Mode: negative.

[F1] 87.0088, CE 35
(87.008 100) (C3H3O3- precursor)
(64.985 29)
(43.019 60) (C2H3O- loss of CO2)
(41.003 69) (C2HO- loss of CH2O2)
Best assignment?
Composition C3H3O3-; not identified further. tR 362 s.

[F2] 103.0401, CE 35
(103.040 22) (C4H7O3- precursor)
(73.029 8) (C3H5O2- loss of CH2O)
(59.013 100) (C2H3O2- loss of C2H4O)
(57.034 41) (C3H5O- loss of CH2O2)
(43.001 3)
(41.998 8)
(41.003 17) (C2HO- loss of C2H6O2)
Identity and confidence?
Composition C4H7O3-; not identified further. tR 361 s.

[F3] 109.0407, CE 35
(109.040 87) (C5H5N2O- precursor)
(107.025 10)
(97.040 23)
(84.866 7)
(81.045 100) (C4H5N2- loss of CO)
(80.038 19) (C4H4N2-•)
(68.014 58) (C3H2NO- loss of C2H3N)
(67.030 6) (C3H3N2- loss of C2H2O)
(52.950 5)
(50.003 12) (C3N- loss of C2H5NO)
(43.919 5)
(40.019 18) (C2H2N- loss of C3H3NO)
Annotation?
Composition C5H5N2O-; not identified further. tR 347 s.

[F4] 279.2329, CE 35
(279.232 100) (C18H31O2- precursor)
(151.040 12)
(107.050 15) (C7H7O-)
(93.034 24) (C6H5O-)
(92.050 16)
(73.880 10)
Annotation?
Composition C18H31O2-; not identified further. tR 357 s.

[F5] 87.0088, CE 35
(87.008 71) (C3H3O3- precursor)
(43.018 36) (C2H3O- loss of CO2)
(41.998 20)
(41.003 100) (C2HO- loss of CH2O2)
What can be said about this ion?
Composition C3H3O3-; not identified further. tR 349 s.

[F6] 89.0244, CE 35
(89.024 51) (C3H5O3- precursor)
(71.013 2)
(43.018 100) (C2H3O- loss of CH2O2)
(41.003 25) (C2HO- loss of CH4O2)
Identity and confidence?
Composition C3H5O3-; not identified further. tR 347 s.

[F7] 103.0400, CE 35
(103.040 13) (C4H7O3- precursor)
(59.013 100) (C2H3O2- loss of C2H4O)
(57.034 16) (C3H5O- loss of CH2O2)
(41.003 17) (C2HO- loss of C2H6O2)
Which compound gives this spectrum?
Composition C4H7O3-; not identified further. tR 351 s.

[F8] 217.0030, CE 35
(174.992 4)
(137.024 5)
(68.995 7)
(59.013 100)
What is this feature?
Unknown. tR 349 s.

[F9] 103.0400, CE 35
(103.040 35) (C4H7O3- precursor)
(73.029 15) (C3H5O2- loss of CH2O)
(59.013 100) (C2H3O2- loss of C2H4O)
(57.034 78) (C3H5O- loss of CH2O2)
(55.019 2)
(43.001 4)
(41.998 9)
(41.003 19) (C2HO- loss of C2H6O2)
Identity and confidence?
Composition C4H7O3-; not identified further. tR 365 s.

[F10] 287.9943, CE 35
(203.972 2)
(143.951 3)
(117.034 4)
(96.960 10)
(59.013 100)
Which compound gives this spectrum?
No annotation. tR 374 s.

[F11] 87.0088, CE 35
(87.008 100) (C3H3O3- precursor)
(49.905 17)
(43.019 40) (C2H3O- loss of CO2)
(41.998 16)
(41.003 65) (C2HO- loss of CH2O2)
Annotation?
Composition C3H3O3-; not identified further. tR 367 s.

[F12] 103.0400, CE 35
(103.040 32) (C4H7O3- precursor)
(73.029 15) (C3H5O2- loss of CH2O)
(59.013 100) (C2H3O2- loss of C2H4O)
(57.034 73) (C3H5O- loss of CH2O2)
(43.001 5)
(41.998 10)
(41.003 18) (C2HO- loss of C2H6O2)
What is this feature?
Composition C4H7O3-; not identified further. tR 370 s.

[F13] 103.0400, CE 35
(103.040 17) (C4H7O3- precursor)
(73.029 5) (C3H5O2- loss of CH2O)
(59.013 100) (C2H3O2- loss of C2H4O)
(57.034 27) (C3H5O- loss of CH2O2)
(43.001 3)
(41.998 6)
(41.003 18) (C2HO- loss of C2H6O2)
Identity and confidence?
Composition C4H7O3-; not identified further. tR 356 s.

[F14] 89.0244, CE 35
(89.024 52) (C3H5O3- precursor)
(71.014 2)
(43.019 100) (C2H3O- loss of CH2O2)
(41.003 27) (C2HO- loss of CH4O2)
What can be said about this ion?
Composition C3H5O3-; not identified further. tR 356 s.

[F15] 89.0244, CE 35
(89.024 53) (C3H5O3- precursor)
(43.019 100) (C2H3O- loss of CH2O2)
(41.003 29) (C2HO- loss of CH4O2)
Which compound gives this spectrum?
Composition C3H5O3-; not identified further. tR 369 s.

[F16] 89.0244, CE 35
(89.024 51) (C3H5O3- precursor)
(43.019 100) (C2H3O- loss of CH2O2)
(41.003 26) (C2HO- loss of CH4O2)
What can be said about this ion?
Composition C3H5O3-; not identified further. tR 352 s.

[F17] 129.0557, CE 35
(129.055 67) (C6H9O3- precursor)
(99.959 29)
(93.987 26)
(85.066 33) (C5H9O- loss of CO2)
(85.029 38) (C4H5O2- loss of C2H4O)
(83.050 45) (C5H7O- loss of CH2O2)
(80.979 24)
(70.946 26)
(59.014 56) (C2H3O2- loss of C4H6O)
(57.034 100) (C3H5O- loss of C3H4O2)
(41.998 56)
(41.003 36) (C2HO- loss of C4H8O2)
Which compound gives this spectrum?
Composition C6H9O3-; not identified further. tR 372 s.

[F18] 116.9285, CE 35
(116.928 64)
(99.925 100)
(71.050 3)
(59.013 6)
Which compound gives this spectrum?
No annotation. tR 355 s.

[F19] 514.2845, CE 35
(369.071 32)
(260.188 36)
(253.090 41)
(166.986 33)
(124.007 74) (C2H6NO3S-)
(113.024 100) (C5H5O3-)
(106.980 38) (C2H3O3S-)
(94.022 42)
(85.029 75) (C4H5O2-)
(77.997 31) (C4NO-)
(75.008 93) (C2H3O3-)
(70.915 32)
(68.963 30)
(59.014 39) (C2H3O2-)
What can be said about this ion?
Composition C26H44NO7S-; not identified further. tR 348 s.

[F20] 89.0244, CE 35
(89.024 50) (C3H5O3- precursor)
(71.013 3)
(43.019 100) (C2H3O- loss of CH2O2)
(41.003 29) (C2HO- loss of CH4O2)
Identity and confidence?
Composition C3H5O3-; not identified further. tR 361 s.

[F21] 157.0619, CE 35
(114.933 8)
(109.040 38) (C5H5N2O- loss of CH4O2)
(97.931 5)
(97.040 3)
(81.045 6) (C4H5N2- loss of C2H4O3)
(67.030 8) (C3H3N2- loss of C3H6O3)
(59.013 100) (C2H3O2- loss of C4H6N2O)
(41.998 9) (CNO-)
Identity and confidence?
Ion C6H9N2O3-, likely [M-H]- of C6H10N2O3; structure open. tR 349 s.
Possible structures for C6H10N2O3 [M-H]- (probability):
1-(1H-imidazol-4-yl)propane-1,2,3-triol, OCC(O)C(O)c1c[nH]cn1: 0.48
1-(1H-pyrazol-4-yl)propane-1,2,3-triol, OCC(O)C(O)c1cn[nH]c1: 0.04
other: 0.48

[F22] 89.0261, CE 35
(89.024 49) (C3H5O3- precursor)
(71.013 2)
(43.019 100) (C2H3O- loss of CH2O2)
(41.003 27) (C2HO- loss of CH4O2)
Annotation?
Composition C3H5O3-; not identified further. tR 366 s.

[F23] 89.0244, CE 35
(89.024 53) (C3H5O3- precursor)
(71.013 2)
(43.019 100) (C2H3O- loss of CH2O2)
(41.003 27) (C2HO- loss of CH4O2)
Which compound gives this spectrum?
Composition C3H5O3-; not identified further. tR 365 s.

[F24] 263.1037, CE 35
(146.065 57)
(145.061 100) (C5H9N2O3- (piece *NC(CCC(N)=O)C(=O)O))
(129.038 6)
(128.054 23)
(128.035 10) (C5H6NO3- (piece *C(CCC(N)=O)C(=O)O))
(127.051 38) (C5H7N2O2-)
(119.907 4)
(110.044 4)
(109.040 6) (C5H5N2O-)
(101.072 3)
(85.049 4)
(84.045 6) (C4H6NO-)
(74.024 8) (C2H4NO2- glycinate)
(59.013 17) (C2H3O2- acetate or sugar cross-ring ion)
Annotation?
Best structure, with high confidence: Phenylacetylglutamine, NC(=O)CCC(NC(=O)Cc1ccccc1)C(=O)O (C13H16N2O4, [M-H]-). tR 369 s.
Possible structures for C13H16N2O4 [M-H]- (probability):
Phenylacetylglutamine, NC(=O)CCC(NC(=O)Cc1ccccc1)C(=O)O: 0.97
other: 0.03

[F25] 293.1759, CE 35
(249.185 7) (C16H25O2- loss of CO2)
(236.105 44) (C13H16O4-•)
(221.154 100) (C14H21O2- loss of C3H4O2)
(220.146 56) (C14H20O2-•)
(193.159 32) (C13H21O-)
(192.115 22) (C12H16O2-•)
(177.091 9) (C11H13O2-)
(136.089 21) (C9H12O-•)
(116.928 9)
(112.985 30)
(96.960 7)
(71.013 16) (C3H3O2-)
(68.995 21)
(61.988 11)
What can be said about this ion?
Composition C17H25O4-; not identified further. tR 346 s.

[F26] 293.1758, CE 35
(236.105 44) (C13H16O4-•)
(221.154 100) (C14H21O2- loss of C3H4O2)
(220.146 43) (C14H20O2-•)
(193.159 24) (C13H21O-)
(192.115 22) (C12H16O2-•)
(177.092 8) (C11H13O2-)
(136.089 22) (C9H12O-•)
(116.928 8)
(112.985 16)
(96.960 7)
(71.013 13) (C3H3O2-)
(68.995 18)
(61.988 11)
(59.014 7) (C2H3O2-)
Which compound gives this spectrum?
Composition C17H25O4-; not identified further. tR 351 s.

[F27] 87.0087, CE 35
(87.008 72) (C3H3O3- precursor)
(83.030 10)
(43.018 30) (C2H3O- loss of CO2)
(41.003 100) (C2HO- loss of CH2O2)
Identity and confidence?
Composition C3H3O3-; not identified further. tR 371 s.

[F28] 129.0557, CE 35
(129.055 100) (C6H9O3- precursor)
(99.008 84) (C4H3O3- loss of C2H6)
(85.029 90) (C4H5O2- loss of C2H4O)
(67.019 65) (C4H3O- loss of C2H6O2)
(66.041 35)
(57.034 100) (C3H5O- loss of C3H4O2)
(55.019 45) (C3H3O- loss of C3H6O2)
(41.998 68)
(41.003 67) (C2HO- loss of C4H8O2)
What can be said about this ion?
Composition C6H9O3-; not identified further. tR 367 s.

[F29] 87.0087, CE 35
(87.008 53) (C3H3O3- precursor)
(79.089 31)
(43.019 61) (C2H3O- loss of CO2)
(41.003 100) (C2HO- loss of CH2O2)
Best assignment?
Composition C3H3O3-; not identified further. tR 358 s.

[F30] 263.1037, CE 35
(145.061 100) (C5H9N2O3-)
(128.035 13) (C5H6NO3- (piece *C(CCC(=N)O)C(=O)O))
(127.051 39) (C5H7N2O2-)
(109.040 8) (C5H5N2O-)
(101.072 4) (C4H9N2O-)
(84.045 9) (C4H6NO-)
(74.024 5) (C2H4NO2- glycinate)
Best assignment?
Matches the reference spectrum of Phenylacetylglutamine. Formula C13H16N2O4, ion [M-H]-, structure C(C(O)=NC(CCC(=N)O)C(=O)O)c1ccccc1. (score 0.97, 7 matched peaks). tR 366 s.

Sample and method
Sample origin: Homo sapiens
Acquired on: Thermo Orbitrap Fusion Lumos Tribrid
Sample: time: day 28 after CAR T infusion; method: HILIC negative; treatment: CD19 CAR T cell therapy; clinical group: leukemia, long-term responder to CD19 CAR T therapy; material: bone marrow serum; sample source: Bone marrow serum
Study: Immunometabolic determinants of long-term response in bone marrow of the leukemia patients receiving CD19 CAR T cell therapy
